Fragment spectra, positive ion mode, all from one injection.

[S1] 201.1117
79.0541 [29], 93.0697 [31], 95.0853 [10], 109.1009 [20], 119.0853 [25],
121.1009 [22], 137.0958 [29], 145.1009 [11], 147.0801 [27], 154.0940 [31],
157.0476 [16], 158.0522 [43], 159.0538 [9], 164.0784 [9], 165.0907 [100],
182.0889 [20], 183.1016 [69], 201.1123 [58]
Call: C10H17O4+; most likely C10H16O4 as [M+H]+. No structure assigned. RT 275 s.
Peak formulas, by exact mass: m/z 79.0541 C6H7+ | m/z 93.0697 C7H9+ | m/z 95.0853 C7H11+ | m/z 109.1009 C8H13+ | m/z 119.0853 C9H11+ | m/z 137.0958 C9H13O+ | m/z 147.0801 C10H11O+ | m/z 165.0907 C10H13O2+ | m/z 183.1016 C10H15O3+ | m/z 201.1123 C10H17O4+ (precursor)

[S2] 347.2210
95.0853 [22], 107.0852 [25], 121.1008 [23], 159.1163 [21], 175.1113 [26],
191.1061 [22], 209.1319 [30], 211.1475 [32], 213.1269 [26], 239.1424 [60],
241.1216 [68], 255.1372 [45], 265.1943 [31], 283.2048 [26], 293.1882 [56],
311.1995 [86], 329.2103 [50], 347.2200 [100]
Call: Composition C21H31O4+; not identified further. RT 269 s.
Peak formulas, by exact mass: m/z 95.0853 C7H11+ | m/z 107.0852 C8H11+ | m/z 159.1163 C12H15+ | m/z 175.1113 C12H15O+ | m/z 191.1061 C12H15O2+ | m/z 211.1475 C16H19+ | m/z 213.1269 C15H17O+ | m/z 265.1943 C20H25+ | m/z 283.2048 C20H27O+ | m/z 311.1995 C21H27O2+ | m/z 329.2103 C21H29O3+ | m/z 347.2200 C21H31O4+ (precursor)

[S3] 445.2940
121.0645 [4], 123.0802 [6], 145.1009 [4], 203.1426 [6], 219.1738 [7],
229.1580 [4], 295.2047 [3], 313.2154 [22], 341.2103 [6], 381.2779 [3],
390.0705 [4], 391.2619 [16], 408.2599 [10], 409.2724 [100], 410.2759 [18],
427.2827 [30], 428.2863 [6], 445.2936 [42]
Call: Composition C27H41O5+; not identified further. RT 274 s.
Peak formulas, by exact mass: m/z 121.0645 C8H9O+ | m/z 123.0802 C8H11O+ | m/z 145.1009 C11H13+ | m/z 203.1426 C14H19O+ | m/z 219.1738 C15H23O+ | m/z 313.2154 C21H29O2+ | m/z 341.2103 C22H29O3+ | m/z 391.2619 C27H35O2+ | m/z 409.2724 C27H37O3+ | m/z 427.2827 C27H39O4+ | m/z 445.2936 C27H41O5+ (precursor)

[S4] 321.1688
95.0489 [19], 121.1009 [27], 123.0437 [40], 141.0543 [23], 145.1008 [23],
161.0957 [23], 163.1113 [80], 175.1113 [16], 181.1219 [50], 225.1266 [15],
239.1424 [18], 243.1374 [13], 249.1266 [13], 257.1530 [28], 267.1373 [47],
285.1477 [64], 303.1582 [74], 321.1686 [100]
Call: C18H25O5+; most likely C18H24O5 as [M+H]+. No structure assigned. RT 270 s.
Possible structures for C18H24O5 [M+H]+ (probability): CC12CCC3C(CCC4(O)C(O)C(=O)C=CC34O)C1CCC2=O (0.04) | Tricycloalternarene L, CC(CCC(=O)O)C1=CCC2(C)OC3=C(CC12)C(=O)CCC3O (0.03) | Tricycloalternarene a, CC(CCC(=O)O)C1=CCC2(C)OC3=C(CC12)C(=O)C(O)CC3 (0.03) | none of these (0.90)
Peak formulas, by exact mass: m/z 95.0489 C6H7O+ | m/z 123.0437 C7H7O2+ | m/z 141.0543 C7H9O3+ | m/z 145.1008 C11H13+ | m/z 161.0957 C11H13O+ | m/z 163.1113 C11H15O+ | m/z 175.1113 C12H15O+ | m/z 181.1219 C11H17O2+ | m/z 225.1266 C16H17O+ | m/z 239.1424 C17H19O+ | m/z 243.1374 C16H19O2+ | m/z 249.1266 C18H17O+ | m/z 257.1530 C17H21O2+ | m/z 267.1373 C18H19O2+ | m/z 285.1477 C18H21O3+ | m/z 303.1582 C18H23O4+ | m/z 321.1686 C18H25O5+ (precursor)

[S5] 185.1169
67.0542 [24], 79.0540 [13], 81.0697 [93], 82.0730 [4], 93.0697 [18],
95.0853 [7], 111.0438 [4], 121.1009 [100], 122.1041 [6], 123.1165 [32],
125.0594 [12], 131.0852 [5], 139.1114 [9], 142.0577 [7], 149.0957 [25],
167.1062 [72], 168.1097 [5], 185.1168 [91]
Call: C10H17O3+; most likely C10H16O3 as [M+H]+. No structure assigned. RT 275 s.
Peak formulas, by exact mass: m/z 67.0542 C5H7+ | m/z 79.0540 C6H7+ | m/z 81.0697 C6H9+ | m/z 93.0697 C7H9+ | m/z 95.0853 C7H11+ | m/z 111.0438 C6H7O2+ | m/z 123.1165 C9H15+ | m/z 125.0594 C7H9O2+ | m/z 131.0852 C10H11+ | m/z 139.1114 C9H15O+ | m/z 149.0957 C10H13O+ | m/z 167.1062 C10H15O2+ | m/z 185.1168 C10H17O3+ (precursor)

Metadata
Sample origin: Alternaria
Instrument: Q Exactive
Run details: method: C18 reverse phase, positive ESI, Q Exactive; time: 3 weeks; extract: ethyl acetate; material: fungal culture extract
Title: Chemical and Genetic Fungal Diversity
